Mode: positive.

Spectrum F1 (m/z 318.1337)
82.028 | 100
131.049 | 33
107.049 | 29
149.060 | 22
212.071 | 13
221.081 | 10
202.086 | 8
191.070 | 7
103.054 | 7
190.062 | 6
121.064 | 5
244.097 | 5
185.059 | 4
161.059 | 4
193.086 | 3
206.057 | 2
Ion C17H20NO5+, likely [M+H]+ of C17H19NO5; structure open. Estimated probability 0.98. Retention 522 s.
Assigned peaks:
m/z 82.028 C4H4NO+
m/z 103.054 C8H7+
m/z 107.049 C7H7O+
m/z 121.064 C8H9O+
m/z 131.049 C9H7O+
m/z 149.060 C9H9O2+
m/z 185.059 C12H9O2+
m/z 191.070 C11H11O3+
m/z 202.086 C12H12NO2+
m/z 212.071 C13H10NO2+
m/z 221.081 C12H13O4+
m/z 244.097 C14H14NO3+
Possible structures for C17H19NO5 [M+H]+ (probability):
Piperlongumine, COc1cc(C=CC(=O)N2CCC=CC2=O)cc(OC)c1OC (17%)
none of these (83%)

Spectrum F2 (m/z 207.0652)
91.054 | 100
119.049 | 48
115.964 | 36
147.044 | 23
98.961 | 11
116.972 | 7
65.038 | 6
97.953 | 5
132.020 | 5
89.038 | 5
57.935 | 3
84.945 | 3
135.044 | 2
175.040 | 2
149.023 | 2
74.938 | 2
The ion is C11H11O4+. Estimated probability 1.00. Retention 523 s.
Assigned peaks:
m/z 65.038 C5H5+
m/z 89.038 C7H5+
m/z 91.054 C7H7+
m/z 119.049 C8H7O+
m/z 147.044 C9H7O2+
Possible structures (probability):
Sinapic acid, COc1cc(C=CC(=O)O)cc(OC)c1O as [M+H-H2O]+ (30%)
3-(4-hydroxy-3,5-dimethoxyphenyl)prop-2-ynal, COc1cc(C#CC=O)cc(OC)c1O as [M+H]+ (6%)
none of these (64%)

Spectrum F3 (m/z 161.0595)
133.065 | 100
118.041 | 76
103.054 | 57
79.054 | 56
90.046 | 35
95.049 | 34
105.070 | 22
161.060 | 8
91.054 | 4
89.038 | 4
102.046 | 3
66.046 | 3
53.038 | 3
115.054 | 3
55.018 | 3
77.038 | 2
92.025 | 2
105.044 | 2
The ion is C10H9O2+. Estimated probability 0.99. Retention 524 s.
Assigned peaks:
m/z 79.054 C6H7+
m/z 90.046 C7H6+•
m/z 91.054 C7H7+
m/z 95.049 C6H7O+
m/z 103.054 C8H7+
m/z 105.070 C8H9+
m/z 118.041 C8H6O+•
m/z 133.065 C9H9O+
m/z 161.060 C10H9O2+ (precursor)

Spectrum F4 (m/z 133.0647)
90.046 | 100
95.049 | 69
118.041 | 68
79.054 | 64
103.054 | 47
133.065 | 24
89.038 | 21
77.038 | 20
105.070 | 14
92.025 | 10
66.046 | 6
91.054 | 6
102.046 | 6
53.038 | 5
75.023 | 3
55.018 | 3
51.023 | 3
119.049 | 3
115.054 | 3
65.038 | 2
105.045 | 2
The ion is C9H9O+. Likely class: Phenol ethers. Possibly formed in the source. Estimated probability 1.00. Retention 525 s.
Assigned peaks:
m/z 53.038 C4H5+
m/z 77.038 C6H5+
m/z 79.054 C6H7+
m/z 89.038 C7H5+
m/z 90.046 C7H6+•
m/z 91.054 C7H7+
m/z 92.025 C6H4O+•
m/z 95.049 C6H7O+
m/z 103.054 C8H7+
m/z 105.070 C8H9+
m/z 118.041 C8H6O+•
m/z 133.065 C9H9O+ (precursor)

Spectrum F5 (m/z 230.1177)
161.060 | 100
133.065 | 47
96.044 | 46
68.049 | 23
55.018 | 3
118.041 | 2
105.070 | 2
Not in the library, but it fragments like Piperlotine A (COc1ccc(C=CC(=O)N2CCCC2)cc1) offset by -2.0157 = -H2. 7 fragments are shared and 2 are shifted. So [M+H]+ of C14H15NO2. Likely change: two fewer hydrogens (one more ring or double bond). The formula is firmer than the structure. Retention 529 s.
Assigned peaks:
m/z 55.018 C3H3O+
m/z 68.049 C4H6N+
m/z 96.044 C5H6NO+
m/z 105.070 C8H9+
m/z 133.065 C9H9O+
m/z 161.060 C10H9O2+

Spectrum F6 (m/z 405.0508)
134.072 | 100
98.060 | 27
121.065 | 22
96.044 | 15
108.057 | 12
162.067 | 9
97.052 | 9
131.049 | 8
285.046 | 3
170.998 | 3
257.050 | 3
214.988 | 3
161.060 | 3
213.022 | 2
Level 4: C19H11F3N2O3S | [M+H]+. Retention 531 s.
Assigned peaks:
m/z 96.044 C5H6NO+
m/z 98.060 C5H8NO+
m/z 108.057 C7H8O+•
m/z 121.065 C8H9O+
m/z 131.049 C9H7O+
m/z 134.072 C9H10O+•

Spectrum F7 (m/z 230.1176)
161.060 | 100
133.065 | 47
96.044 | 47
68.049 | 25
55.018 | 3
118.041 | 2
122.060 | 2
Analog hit: Piperlotine A | COc1ccc(C=CC(=O)N2CCCC2)cc1 | [M+H]+ | delta -2.0157 | -H2. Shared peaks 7, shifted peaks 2. Likely C14H15NO2, observed as [M+H]+. Suggests two fewer hydrogens (one more ring or double bond). The formula is firmer than the structure. Retention 532 s.
Assigned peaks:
m/z 55.018 C3H3O+
m/z 68.049 C4H6N+
m/z 96.044 C5H6NO+
m/z 122.060 C7H8NO+
m/z 133.065 C9H9O+
m/z 161.060 C10H9O2+

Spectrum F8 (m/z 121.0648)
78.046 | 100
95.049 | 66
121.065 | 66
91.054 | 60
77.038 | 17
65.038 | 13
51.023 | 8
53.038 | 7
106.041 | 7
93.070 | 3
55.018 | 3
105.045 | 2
The ion is C8H9O+. Estimated probability 1.00. Retention 533 s.
Assigned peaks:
m/z 51.023 C4H3+
m/z 53.038 C4H5+
m/z 65.038 C5H5+
m/z 77.038 C6H5+
m/z 78.046 C6H6+•
m/z 91.054 C7H7+
m/z 95.049 C6H7O+
m/z 121.065 C8H9O+ (precursor)

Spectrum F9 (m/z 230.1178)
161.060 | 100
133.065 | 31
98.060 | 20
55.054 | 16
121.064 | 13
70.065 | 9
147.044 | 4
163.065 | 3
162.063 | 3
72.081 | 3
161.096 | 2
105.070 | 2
The ion is C14H16NO2+. Estimated probability 1.00. Retention 535 s.
Assigned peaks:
m/z 55.054 C4H7+
m/z 70.065 C4H8N+
m/z 98.060 C5H8NO+
m/z 121.064 C8H9O+
m/z 133.065 C9H9O+
m/z 161.060 C10H9O2+

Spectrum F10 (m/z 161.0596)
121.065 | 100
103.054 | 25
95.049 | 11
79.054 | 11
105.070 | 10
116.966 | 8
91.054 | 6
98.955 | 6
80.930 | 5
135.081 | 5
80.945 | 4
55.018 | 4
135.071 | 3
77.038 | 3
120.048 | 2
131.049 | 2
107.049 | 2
The ion is C10H9O2+. Estimated probability 0.95. Retention 536 s.
Assigned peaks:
m/z 79.054 C6H7+
m/z 91.054 C7H7+
m/z 95.049 C6H7O+
m/z 103.054 C8H7+
m/z 105.070 C8H9+

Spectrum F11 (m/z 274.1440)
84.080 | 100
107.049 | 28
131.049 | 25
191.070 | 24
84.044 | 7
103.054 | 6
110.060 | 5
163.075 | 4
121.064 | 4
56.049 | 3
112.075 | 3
The ion is C16H20NO3+. Estimated probability 0.98. Retention 536 s.
Assigned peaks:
m/z 84.044 C4H6NO+
m/z 84.080 C5H10N+
m/z 103.054 C8H7+
m/z 107.049 C7H7O+
m/z 110.060 C6H8NO+
m/z 131.049 C9H7O+
m/z 163.075 C10H11O2+
m/z 191.070 C11H11O3+

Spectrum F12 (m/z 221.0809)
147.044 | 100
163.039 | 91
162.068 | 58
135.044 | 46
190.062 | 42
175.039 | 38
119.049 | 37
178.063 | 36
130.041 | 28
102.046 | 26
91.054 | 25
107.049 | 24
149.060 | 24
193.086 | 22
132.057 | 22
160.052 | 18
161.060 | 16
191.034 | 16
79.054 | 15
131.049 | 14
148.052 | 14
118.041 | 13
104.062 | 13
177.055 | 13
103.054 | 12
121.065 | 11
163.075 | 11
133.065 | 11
The ion is C12H13O4+. Likely class: Cinnamic acids and derivatives. Estimated probability 1.00. Retention 538 s.
Assigned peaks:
m/z 79.054 C6H7+
m/z 91.054 C7H7+
m/z 102.046 C8H6+•
m/z 103.054 C8H7+
m/z 104.062 C8H8+•
m/z 107.049 C7H7O+
m/z 118.041 C8H6O+•
m/z 119.049 C8H7O+
m/z 121.065 C8H9O+
m/z 130.041 C9H6O+•
m/z 131.049 C9H7O+
m/z 132.057 C9H8O+•
m/z 133.065 C9H9O+
m/z 135.044 C8H7O2+
m/z 147.044 C9H7O2+
m/z 148.052 C9H8O2+•
m/z 149.060 C9H9O2+
m/z 160.052 C10H8O2+•
m/z 161.060 C10H9O2+
m/z 162.068 C10H10O2+•
m/z 163.039 C9H7O3+
m/z 163.075 C10H11O2+
m/z 175.039 C10H7O3+
m/z 177.055 C10H9O3+
m/z 178.063 C10H10O3+•
m/z 190.062 C11H10O3+•
m/z 191.034 C10H7O4+
m/z 193.086 C11H13O3+

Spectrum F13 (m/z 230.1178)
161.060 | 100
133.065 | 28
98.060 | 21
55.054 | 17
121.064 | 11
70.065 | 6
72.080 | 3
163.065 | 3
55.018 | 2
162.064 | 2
The ion is C14H16NO2+. Estimated probability 1.00. Retention 539 s.
Assigned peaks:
m/z 55.054 C4H7+
m/z 70.065 C4H8N+
m/z 98.060 C5H8NO+
m/z 121.064 C8H9O+
m/z 133.065 C9H9O+
m/z 161.060 C10H9O2+

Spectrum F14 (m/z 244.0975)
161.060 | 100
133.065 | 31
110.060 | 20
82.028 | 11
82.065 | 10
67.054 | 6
Ion C14H14NO3+, likely [M+H]+ of C14H13NO3; structure open. Likely class: Cinnamic acids and derivatives. Estimated probability 0.94. Retention 540 s.
Assigned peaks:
m/z 67.054 C5H7+
m/z 82.028 C4H4NO+
m/z 82.065 C5H8N+
m/z 110.060 C6H8NO+
m/z 133.065 C9H9O+
m/z 161.060 C10H9O2+

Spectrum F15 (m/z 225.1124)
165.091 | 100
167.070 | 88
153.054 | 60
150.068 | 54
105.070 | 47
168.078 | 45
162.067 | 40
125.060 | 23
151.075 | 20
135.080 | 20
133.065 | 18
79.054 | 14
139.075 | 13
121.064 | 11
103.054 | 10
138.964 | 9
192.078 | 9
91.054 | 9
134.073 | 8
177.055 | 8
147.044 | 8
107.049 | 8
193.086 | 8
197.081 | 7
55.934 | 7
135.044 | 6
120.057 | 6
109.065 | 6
The ion is C12H17O4+. Likely class: Benzene and substituted derivatives. Estimated probability 1.00. Retention 541 s.
Assigned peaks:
m/z 79.054 C6H7+
m/z 91.054 C7H7+
m/z 103.054 C8H7+
m/z 105.070 C8H9+
m/z 107.049 C7H7O+
m/z 109.065 C7H9O+
m/z 121.064 C8H9O+
m/z 125.060 C7H9O2+
m/z 133.065 C9H9O+
m/z 135.044 C8H7O2+
m/z 135.080 C9H11O+
m/z 139.075 C8H11O2+
m/z 147.044 C9H7O2+
m/z 150.068 C9H10O2+•
m/z 151.075 C9H11O2+
m/z 153.054 C8H9O3+
m/z 162.067 C10H10O2+•
m/z 165.091 C10H13O2+
m/z 167.070 C9H11O3+
m/z 168.078 C9H12O3+•
m/z 177.055 C10H9O3+
m/z 193.086 C11H13O3+
m/z 197.081 C10H13O4+

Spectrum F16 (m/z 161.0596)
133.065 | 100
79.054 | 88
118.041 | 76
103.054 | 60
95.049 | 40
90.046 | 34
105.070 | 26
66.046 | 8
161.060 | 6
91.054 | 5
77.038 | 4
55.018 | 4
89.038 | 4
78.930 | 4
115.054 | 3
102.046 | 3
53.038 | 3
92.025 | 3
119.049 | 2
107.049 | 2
The ion is C10H9O2+. Estimated probability 0.99. Retention 545 s.
Assigned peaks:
m/z 55.018 C3H3O+
m/z 77.038 C6H5+
m/z 79.054 C6H7+
m/z 90.046 C7H6+•
m/z 91.054 C7H7+
m/z 95.049 C6H7O+
m/z 103.054 C8H7+
m/z 105.070 C8H9+
m/z 118.041 C8H6O+•
m/z 133.065 C9H9O+
m/z 161.060 C10H9O2+ (precursor)

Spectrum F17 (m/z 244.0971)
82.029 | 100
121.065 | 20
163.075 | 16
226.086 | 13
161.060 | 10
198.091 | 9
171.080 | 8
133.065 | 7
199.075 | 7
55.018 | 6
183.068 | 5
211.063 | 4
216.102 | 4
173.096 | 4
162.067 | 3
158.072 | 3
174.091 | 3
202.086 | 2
Ion C14H14NO3+, likely [M+H]+ of C14H13NO3; structure open. Estimated probability 0.95. Retention 547 s.
Assigned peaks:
m/z 55.018 C3H3O+
m/z 82.029 C4H4NO+
m/z 121.065 C8H9O+
m/z 133.065 C9H9O+
m/z 161.060 C10H9O2+
m/z 163.075 C10H11O2+
m/z 171.080 C12H11O+
m/z 198.091 C13H12NO+
m/z 199.075 C13H11O2+
m/z 226.086 C14H12NO2+

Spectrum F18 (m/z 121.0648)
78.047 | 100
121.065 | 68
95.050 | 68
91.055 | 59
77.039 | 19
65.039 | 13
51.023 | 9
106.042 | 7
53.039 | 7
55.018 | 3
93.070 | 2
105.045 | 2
The ion is C8H9O+. Estimated probability 1.00. Retention 547 s.
Assigned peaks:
m/z 51.023 C4H3+
m/z 53.039 C4H5+
m/z 65.039 C5H5+
m/z 77.039 C6H5+
m/z 78.047 C6H6+•
m/z 91.055 C7H7+
m/z 95.050 C6H7O+
m/z 121.065 C8H9O+ (precursor)

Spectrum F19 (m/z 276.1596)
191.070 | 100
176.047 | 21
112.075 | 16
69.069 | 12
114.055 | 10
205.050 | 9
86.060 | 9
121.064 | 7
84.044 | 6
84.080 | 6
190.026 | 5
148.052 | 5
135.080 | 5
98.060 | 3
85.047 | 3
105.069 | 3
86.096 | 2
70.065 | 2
Ion C16H22NO3+, likely [M+H]+ of C16H21NO3; structure open. Likely class: Cinnamic acids and derivatives. Estimated probability 0.95. Retention 548 s.
Assigned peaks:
m/z 69.069 C5H9+
m/z 84.044 C4H6NO+
m/z 84.080 C5H10N+
m/z 86.060 C4H8NO+
m/z 112.075 C6H10NO+
m/z 114.055 C5H8NO2+
m/z 121.064 C8H9O+
m/z 135.080 C9H11O+
m/z 176.047 C10H8O3+•
m/z 191.070 C11H11O3+

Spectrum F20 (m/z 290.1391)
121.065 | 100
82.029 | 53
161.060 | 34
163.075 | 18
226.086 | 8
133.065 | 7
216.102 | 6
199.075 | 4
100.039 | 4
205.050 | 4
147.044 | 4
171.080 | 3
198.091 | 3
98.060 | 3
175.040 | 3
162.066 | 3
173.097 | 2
Ion C16H20NO4+, likely [M+H]+ of C16H19NO4; structure open. Estimated probability 0.92. Retention 548 s.
Assigned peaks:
m/z 82.029 C4H4NO+
m/z 121.065 C8H9O+
m/z 133.065 C9H9O+
m/z 161.060 C10H9O2+
m/z 163.075 C10H11O2+
m/z 199.075 C13H11O2+
m/z 216.102 C13H14NO2+
m/z 226.086 C14H12NO2+

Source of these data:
Organism or sample type: Piper
MS platform: Orbitrap ID-X
Preparation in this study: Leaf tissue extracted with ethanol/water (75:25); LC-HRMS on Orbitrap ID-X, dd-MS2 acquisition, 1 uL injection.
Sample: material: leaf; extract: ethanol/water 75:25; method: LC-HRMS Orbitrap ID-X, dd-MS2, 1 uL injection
Study: Piper Plants LC-HRMS Screening
